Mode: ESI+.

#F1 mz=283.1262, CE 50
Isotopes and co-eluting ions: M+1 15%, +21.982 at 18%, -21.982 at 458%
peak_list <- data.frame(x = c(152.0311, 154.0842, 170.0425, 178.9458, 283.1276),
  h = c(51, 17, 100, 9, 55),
  annotation = c("C5H7NNaO3+", "C6H13NNaO2+", "C5H9NNaO4+", NA, "precursor"))
Annotation: C11H20N2NaO5+; most likely C11H20N2O5 as [M+Na]+. No structure assigned. Class: Carboxylic acids and derivatives. Estimated probability 0.99. Elutes at 8.6 min.

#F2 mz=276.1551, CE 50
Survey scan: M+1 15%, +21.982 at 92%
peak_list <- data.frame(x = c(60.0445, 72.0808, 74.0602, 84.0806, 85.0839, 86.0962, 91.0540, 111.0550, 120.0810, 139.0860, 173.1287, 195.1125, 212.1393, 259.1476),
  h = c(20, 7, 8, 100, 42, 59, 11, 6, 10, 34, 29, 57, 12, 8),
  annotation = c("C2H6NO+", "C4H10N+", "C3H8NO+", "C5H10N+", NA, "C5H12N+", "C7H7+", "C5H7N2O+", "C8H10N+", "C7H11N2O+", "C8H17N2O2+", "C10H15N2O2+ (CH7NO3 lost)", "C10H18N3O2+ (CH2O2 + H2O lost)", NA))
Annotation: C11H22N3O5+; most likely C11H21N3O5 as [M+H]+. No structure assigned. Estimated probability 0.96. Elutes at 8.6 min.

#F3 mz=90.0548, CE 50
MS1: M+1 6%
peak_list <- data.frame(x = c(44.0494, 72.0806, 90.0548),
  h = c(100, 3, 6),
  annotation = c("C2H6N+ (CH2O2 lost)", NA, "precursor"))
Annotation: Ion formula C3H8NO2+; adduct and structure open. Estimated probability 1.00. Elutes at 8.6 min.

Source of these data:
Sample origin: Escherichia coli
Instrument: Thermo Orbitrap Exploris 240
Material: culture supernatant
Strain: clinical isolate
Dose: 4x MIC
Time: 0 h
Study: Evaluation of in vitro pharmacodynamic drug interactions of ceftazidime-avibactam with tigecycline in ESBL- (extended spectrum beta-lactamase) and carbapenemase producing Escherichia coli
